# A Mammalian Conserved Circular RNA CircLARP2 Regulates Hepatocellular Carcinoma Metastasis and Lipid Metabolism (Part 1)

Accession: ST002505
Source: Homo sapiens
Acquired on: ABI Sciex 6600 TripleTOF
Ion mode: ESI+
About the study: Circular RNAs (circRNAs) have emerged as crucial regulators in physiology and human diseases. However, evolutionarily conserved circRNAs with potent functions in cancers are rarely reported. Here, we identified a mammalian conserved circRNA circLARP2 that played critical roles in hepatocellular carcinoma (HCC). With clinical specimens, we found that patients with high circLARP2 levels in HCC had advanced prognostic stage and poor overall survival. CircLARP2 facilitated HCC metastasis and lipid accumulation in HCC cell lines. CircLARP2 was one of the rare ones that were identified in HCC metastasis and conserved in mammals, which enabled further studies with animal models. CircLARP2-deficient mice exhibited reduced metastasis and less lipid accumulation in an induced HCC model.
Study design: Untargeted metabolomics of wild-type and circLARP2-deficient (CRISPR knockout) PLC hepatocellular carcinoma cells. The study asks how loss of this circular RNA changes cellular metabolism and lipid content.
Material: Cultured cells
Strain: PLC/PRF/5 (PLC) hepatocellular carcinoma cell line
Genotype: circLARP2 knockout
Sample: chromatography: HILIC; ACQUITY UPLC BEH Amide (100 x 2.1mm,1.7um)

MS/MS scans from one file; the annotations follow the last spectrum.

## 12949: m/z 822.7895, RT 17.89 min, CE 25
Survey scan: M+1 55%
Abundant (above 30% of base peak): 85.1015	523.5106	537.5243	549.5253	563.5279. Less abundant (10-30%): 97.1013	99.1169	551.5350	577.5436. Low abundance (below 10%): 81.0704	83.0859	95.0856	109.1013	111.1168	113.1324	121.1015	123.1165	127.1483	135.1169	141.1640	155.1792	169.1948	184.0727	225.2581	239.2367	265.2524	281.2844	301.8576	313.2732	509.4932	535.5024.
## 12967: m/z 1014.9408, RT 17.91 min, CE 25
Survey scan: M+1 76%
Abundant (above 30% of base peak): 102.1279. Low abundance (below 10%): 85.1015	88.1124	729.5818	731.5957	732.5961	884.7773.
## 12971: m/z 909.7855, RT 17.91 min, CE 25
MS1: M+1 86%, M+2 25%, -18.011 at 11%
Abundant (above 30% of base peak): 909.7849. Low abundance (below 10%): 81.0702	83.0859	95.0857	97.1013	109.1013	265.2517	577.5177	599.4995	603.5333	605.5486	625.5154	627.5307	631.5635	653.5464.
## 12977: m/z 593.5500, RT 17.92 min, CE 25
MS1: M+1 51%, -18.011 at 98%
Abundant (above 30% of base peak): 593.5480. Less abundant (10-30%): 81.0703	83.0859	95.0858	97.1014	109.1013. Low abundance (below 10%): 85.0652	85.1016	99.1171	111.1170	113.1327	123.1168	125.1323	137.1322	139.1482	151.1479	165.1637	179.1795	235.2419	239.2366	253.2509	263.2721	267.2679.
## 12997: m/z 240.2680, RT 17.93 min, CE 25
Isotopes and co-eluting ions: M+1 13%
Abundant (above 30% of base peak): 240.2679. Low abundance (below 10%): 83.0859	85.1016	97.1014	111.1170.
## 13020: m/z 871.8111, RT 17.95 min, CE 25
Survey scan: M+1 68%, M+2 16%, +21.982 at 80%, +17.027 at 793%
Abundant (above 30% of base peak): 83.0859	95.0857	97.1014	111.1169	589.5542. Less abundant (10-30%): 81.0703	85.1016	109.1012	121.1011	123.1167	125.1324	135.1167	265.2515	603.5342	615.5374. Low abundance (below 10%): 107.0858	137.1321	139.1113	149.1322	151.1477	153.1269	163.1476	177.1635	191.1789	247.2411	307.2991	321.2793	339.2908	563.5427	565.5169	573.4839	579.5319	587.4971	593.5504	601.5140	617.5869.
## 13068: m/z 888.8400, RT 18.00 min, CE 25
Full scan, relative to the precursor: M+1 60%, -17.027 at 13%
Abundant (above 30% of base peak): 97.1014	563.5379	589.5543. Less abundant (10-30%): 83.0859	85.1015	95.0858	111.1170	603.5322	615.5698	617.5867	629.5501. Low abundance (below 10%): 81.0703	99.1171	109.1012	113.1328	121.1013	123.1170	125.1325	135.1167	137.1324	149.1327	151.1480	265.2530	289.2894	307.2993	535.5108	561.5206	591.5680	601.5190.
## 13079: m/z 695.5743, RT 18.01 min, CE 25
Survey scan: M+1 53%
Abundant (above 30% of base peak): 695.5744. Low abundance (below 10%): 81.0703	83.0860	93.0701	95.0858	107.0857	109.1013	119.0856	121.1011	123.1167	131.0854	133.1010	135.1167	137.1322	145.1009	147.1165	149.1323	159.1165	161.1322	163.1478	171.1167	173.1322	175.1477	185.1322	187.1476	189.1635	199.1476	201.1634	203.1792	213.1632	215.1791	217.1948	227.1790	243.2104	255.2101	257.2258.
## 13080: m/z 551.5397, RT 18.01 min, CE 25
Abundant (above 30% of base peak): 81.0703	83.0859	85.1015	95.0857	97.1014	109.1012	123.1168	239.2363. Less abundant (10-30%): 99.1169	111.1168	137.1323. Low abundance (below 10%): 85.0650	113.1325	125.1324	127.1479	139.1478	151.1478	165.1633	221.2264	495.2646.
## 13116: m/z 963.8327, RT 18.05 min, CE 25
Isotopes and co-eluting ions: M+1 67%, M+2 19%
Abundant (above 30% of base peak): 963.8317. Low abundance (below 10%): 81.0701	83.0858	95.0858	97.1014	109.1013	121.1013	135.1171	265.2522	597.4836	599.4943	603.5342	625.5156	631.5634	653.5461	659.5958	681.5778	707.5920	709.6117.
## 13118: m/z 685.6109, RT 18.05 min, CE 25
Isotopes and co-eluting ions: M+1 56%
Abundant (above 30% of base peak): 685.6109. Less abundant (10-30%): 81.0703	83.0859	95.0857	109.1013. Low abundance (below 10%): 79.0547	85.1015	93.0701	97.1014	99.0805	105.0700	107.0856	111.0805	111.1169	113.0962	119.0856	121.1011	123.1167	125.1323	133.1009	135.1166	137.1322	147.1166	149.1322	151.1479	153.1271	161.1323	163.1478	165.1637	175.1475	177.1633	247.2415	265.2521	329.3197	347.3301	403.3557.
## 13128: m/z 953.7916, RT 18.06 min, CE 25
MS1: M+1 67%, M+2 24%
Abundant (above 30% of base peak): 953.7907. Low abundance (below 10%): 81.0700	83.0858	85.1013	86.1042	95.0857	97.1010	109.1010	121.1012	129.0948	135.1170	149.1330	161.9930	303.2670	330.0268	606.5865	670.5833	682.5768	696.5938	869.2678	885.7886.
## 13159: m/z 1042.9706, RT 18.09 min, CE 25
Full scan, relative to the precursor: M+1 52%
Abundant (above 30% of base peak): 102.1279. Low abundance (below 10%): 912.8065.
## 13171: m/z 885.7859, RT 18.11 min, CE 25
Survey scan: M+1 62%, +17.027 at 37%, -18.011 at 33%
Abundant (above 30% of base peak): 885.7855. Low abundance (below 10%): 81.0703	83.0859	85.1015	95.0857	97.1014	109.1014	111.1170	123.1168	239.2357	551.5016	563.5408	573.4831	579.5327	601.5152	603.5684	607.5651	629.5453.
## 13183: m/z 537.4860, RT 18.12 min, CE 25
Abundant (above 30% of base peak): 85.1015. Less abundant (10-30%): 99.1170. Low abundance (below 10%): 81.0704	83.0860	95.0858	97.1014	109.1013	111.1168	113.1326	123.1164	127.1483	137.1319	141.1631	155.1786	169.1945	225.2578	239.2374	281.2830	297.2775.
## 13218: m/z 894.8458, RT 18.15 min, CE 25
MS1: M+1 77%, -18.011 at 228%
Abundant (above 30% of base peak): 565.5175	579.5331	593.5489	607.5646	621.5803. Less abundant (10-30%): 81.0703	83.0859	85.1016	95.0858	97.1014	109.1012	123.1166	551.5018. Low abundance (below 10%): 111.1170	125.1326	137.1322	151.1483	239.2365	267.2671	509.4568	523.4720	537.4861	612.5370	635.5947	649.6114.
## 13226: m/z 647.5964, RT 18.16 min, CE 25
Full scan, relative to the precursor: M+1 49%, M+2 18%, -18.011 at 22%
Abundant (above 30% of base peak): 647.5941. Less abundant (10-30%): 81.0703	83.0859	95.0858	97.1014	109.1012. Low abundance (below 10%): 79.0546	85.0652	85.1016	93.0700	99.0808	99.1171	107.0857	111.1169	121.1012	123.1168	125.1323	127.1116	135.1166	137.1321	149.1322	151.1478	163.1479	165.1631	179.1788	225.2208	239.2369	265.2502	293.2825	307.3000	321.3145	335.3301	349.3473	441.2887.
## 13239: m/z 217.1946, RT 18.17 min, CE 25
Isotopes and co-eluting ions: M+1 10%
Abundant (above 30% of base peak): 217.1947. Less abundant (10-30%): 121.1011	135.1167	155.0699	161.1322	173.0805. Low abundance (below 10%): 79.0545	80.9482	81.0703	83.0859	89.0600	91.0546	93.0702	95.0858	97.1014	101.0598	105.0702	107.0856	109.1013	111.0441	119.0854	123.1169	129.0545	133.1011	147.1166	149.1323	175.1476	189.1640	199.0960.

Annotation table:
12949 (822.7895): The ion is C52H104NO5+. Likely class: Glycerolipids.
Peak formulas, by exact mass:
549.5253 C36H69O3+
537.5243 C35H69O3+
141.1640 C10H21+
113.1324 C8H17+
111.1168 C8H15+
109.1013 C8H13+
99.1169 C7H15+
97.1013 C7H13+
95.0856 C7H11+
85.1015 C6H13+
83.0859 C6H11+
81.0704 C6H9+
12967 (1014.9408): The ion is C65H124NO6+. Likely class: Glycerolipids.
12971 (909.7855): Likely formula C57H106O6 ([M+Na]+, ion C57H106NaO6+). Likely class: Glycerolipids. Confidence 0.91.
Peak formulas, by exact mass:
909.7849 C57H106NaO6+ (precursor)
653.5464 C41H74NaO4+
631.5635 C39H76NaO4+
627.5307 C39H72NaO4+
625.5154 C39H70NaO4+
605.5486 C37H74NaO4+
599.4995 C37H68NaO4+
109.1013 C8H13+
97.1013 C7H13+
95.0857 C7H11+
83.0859 C6H11+
81.0702 C6H9+
12977 (593.5500): The ion is C38H73O4+. Likely class: Glycerolipids.
Peak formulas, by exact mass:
593.5480 C38H73O4+ (precursor)
267.2679 C18H35O+
239.2366 C16H31O+
235.2419 C17H31+
179.1795 C13H23+
165.1637 C12H21+
151.1479 C11H19+
137.1322 C10H17+
125.1323 C9H17+
123.1168 C9H15+
111.1170 C8H15+
109.1013 C8H13+
99.1171 C7H15+
97.1014 C7H13+
95.0858 C7H11+
85.1016 C6H13+
83.0859 C6H11+
81.0703 C6H9+
12997 (240.2680): The ion is C16H34N+. Confidence 1.00.
Peak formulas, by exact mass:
240.2679 C16H34N+ (precursor)
111.1170 C8H15+
97.1014 C7H13+
85.1016 C6H13+
83.0859 C6H11+
13020 (871.8111): C57H107O5+ fits the precursor and fragments; [M+H]+ of C57H106O5. Structure not assigned.
Peak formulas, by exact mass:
617.5869 C41H77O3+
603.5342 C39H71O4+
593.5504 C38H73O4+
589.5542 C39H73O3+
321.2793 C21H37O2+
307.2991 C21H39O+
177.1635 C13H21+
163.1476 C12H19+
151.1477 C11H19+
149.1322 C11H17+
137.1321 C10H17+
135.1167 C10H15+
125.1324 C9H17+
123.1167 C9H15+
121.1011 C9H13+
111.1169 C8H15+
109.1012 C8H13+
107.0858 C8H11+
97.1014 C7H13+
95.0857 C7H11+
85.1016 C6H13+
83.0859 C6H11+
81.0703 C6H9+
13068 (888.8400): Likely formula C57H106O5 ([M+NH4]+, ion C57H110NO5+). Likely class: Glycerolipids. Confidence 0.98.
Peak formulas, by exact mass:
617.5867 C41H77O3+
615.5698 C41H75O3+
589.5543 C39H73O3+
307.2993 C21H39O+
135.1167 C10H15+
125.1325 C9H17+
123.1170 C9H15+
121.1013 C9H13+
111.1170 C8H15+
109.1012 C8H13+
97.1014 C7H13+
95.0858 C7H11+
85.1015 C6H13+
83.0859 C6H11+
81.0703 C6H9+
13079 (695.5743): Precursor ion composition C49H75O2+; no structure assigned.
Peak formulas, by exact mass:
695.5744 C49H75O2+ (precursor)
257.2258 C19H29+
255.2101 C19H27+
243.2104 C18H27+
227.1790 C17H23+
217.1948 C16H25+
215.1791 C16H23+
213.1632 C16H21+
203.1792 C15H23+
201.1634 C15H21+
199.1476 C15H19+
189.1635 C14H21+
187.1476 C14H19+
185.1322 C14H17+
175.1477 C13H19+
173.1322 C13H17+
171.1167 C13H15+
163.1478 C12H19+
161.1322 C12H17+
159.1165 C12H15+
149.1323 C11H17+
147.1165 C11H15+
145.1009 C11H13+
137.1322 C10H17+
135.1167 C10H15+
133.1010 C10H13+
131.0854 C10H11+
123.1167 C9H15+
121.1011 C9H13+
119.0856 C9H11+
109.1013 C8H13+
107.0857 C8H11+
95.0858 C7H11+
93.0701 C7H9+
83.0860 C6H11+
81.0703 C6H9+
13080 (551.5397): The ion is C36H71O3+.
Peak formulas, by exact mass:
239.2363 C16H31O+
221.2264 C16H29+
165.1633 C12H21+
151.1478 C11H19+
137.1323 C10H17+
125.1324 C9H17+
123.1168 C9H15+
113.1325 C8H17+
111.1168 C8H15+
109.1012 C8H13+
99.1169 C7H15+
97.1014 C7H13+
95.0857 C7H11+
85.1015 C6H13+
83.0859 C6H11+
81.0703 C6H9+
13116 (963.8327): Likely formula C61H112O6 ([M+Na]+, ion C61H112NaO6+). Likely class: Glycerolipids.
Peak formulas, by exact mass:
963.8317 C61H112NaO6+ (precursor)
681.5778 C43H78NaO4+
631.5634 C39H76NaO4+
625.5156 C39H70NaO4+
265.2522 C18H33O+
135.1171 C10H15+
121.1013 C9H13+
109.1013 C8H13+
97.1014 C7H13+
95.0858 C7H11+
83.0858 C6H11+
81.0701 C6H9+
13118 (685.6109): Precursor ion composition C45H81O4+; no structure assigned.
Peak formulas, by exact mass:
685.6109 C45H81O4+ (precursor)
347.3301 C24H43O+
329.3197 C24H41+
265.2521 C18H33O+
247.2415 C18H31+
177.1633 C13H21+
175.1475 C13H19+
165.1637 C12H21+
163.1478 C12H19+
161.1323 C12H17+
153.1271 C10H17O+
151.1479 C11H19+
149.1322 C11H17+
147.1166 C11H15+
137.1322 C10H17+
135.1166 C10H15+
133.1009 C10H13+
125.1323 C9H17+
123.1167 C9H15+
121.1011 C9H13+
111.1169 C8H15+
111.0805 C7H11O+
109.1013 C8H13+
107.0856 C8H11+
105.0700 C8H9+
97.1014 C7H13+
95.0857 C7H11+
93.0701 C7H9+
85.1015 C6H13+
83.0859 C6H11+
81.0703 C6H9+
79.0547 C6H7+
13128 (953.7916): Ion formula probably C59H110KO6+.
Peak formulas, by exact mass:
953.7907 C59H110KO6+ (precursor)
885.7886 C57H105O6+ (loss of C2H5K)
149.1330 C11H17+
135.1170 C10H15+
121.1012 C9H13+
109.1010 C8H13+
97.1010 C7H13+
95.0857 C7H11+
85.1013 C6H13+
83.0858 C6H11+
81.0700 C6H9+
13159 (1042.9706): The ion is C67H128NO6+. Likely class: Glycerolipids. Confidence 0.90.
13171 (885.7859): Likely formula C55H106O6 ([M+Na]+, ion C55H106NaO6+). Likely class: Glycerolipids. Confidence 0.94.
Peak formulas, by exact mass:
885.7855 C55H106NaO6+ (precursor)
603.5684 C38H76NaO3+
601.5152 C37H70NaO4+
579.5327 C35H72NaO4+
563.5408 C37H71O3+
551.5016 C33H68NaO4+
123.1168 C9H15+
111.1170 C8H15+
109.1014 C8H13+
97.1014 C7H13+
95.0857 C7H11+
85.1015 C6H13+
83.0859 C6H11+
81.0703 C6H9+
13183 (537.4860): The ion is C34H65O4+.
Peak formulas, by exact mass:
239.2374 C16H31O+
127.1483 C9H19+
113.1326 C8H17+
109.1013 C8H13+
99.1170 C7H15+
97.1014 C7H13+
95.0858 C7H11+
85.1015 C6H13+
83.0860 C6H11+
81.0704 C6H9+
13218 (894.8458): triacylglycerol; TG 53:0; C56H108O6; [M+NH4]+.
Peak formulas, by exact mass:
649.6114 C42H81O4+
621.5803 C40H77O4+
607.5646 C39H75O4+
593.5489 C38H73O4+
579.5331 C37H71O4+
239.2365 C16H31O+
137.1322 C10H17+
123.1166 C9H15+
111.1170 C8H15+
109.1012 C8H13+
97.1014 C7H13+
95.0858 C7H11+
85.1016 C6H13+
83.0859 C6H11+
81.0703 C6H9+
13226 (647.5964): Ion formula probably C42H79O4+.
Peak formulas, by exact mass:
647.5941 C42H79O4+ (precursor)
349.3473 C24H45O+
335.3301 C23H43O+
321.3145 C22H41O+
307.3000 C21H39O+
239.2369 C16H31O+
165.1631 C12H21+
163.1479 C12H19+
151.1478 C11H19+
149.1322 C11H17+
137.1321 C10H17+
135.1166 C10H15+
127.1116 C8H15O+
125.1323 C9H17+
123.1168 C9H15+
121.1012 C9H13+
111.1169 C8H15+
109.1012 C8H13+
107.0857 C8H11+
99.1171 C7H15+
99.0808 C6H11O+
97.1014 C7H13+
95.0858 C7H11+
93.0700 C7H9+
85.1016 C6H13+
83.0859 C6H11+
81.0703 C6H9+
79.0546 C6H7+
13239 (217.1946): The ion is C16H25+.
Peak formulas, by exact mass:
217.1947 C16H25+ (precursor)
175.1476 C13H19+ (loss of C3H6)
161.1322 C12H17+ (loss of C4H8)
149.1323 C11H17+ (loss of C5H8)
147.1166 C11H15+ (loss of C5H10)
135.1167 C10H15+ (loss of C6H10)
133.1011 C10H13+ (loss of C6H12)
123.1169 C9H15+ (loss of C7H10)
121.1011 C9H13+ (loss of C7H12)
119.0854 C9H11+ (loss of C7H14)
109.1013 C8H13+
107.0856 C8H11+
105.0702 C8H9+
97.1014 C7H13+
95.0858 C7H11+
93.0702 C7H9+
83.0859 C6H11+
81.0703 C6H9+
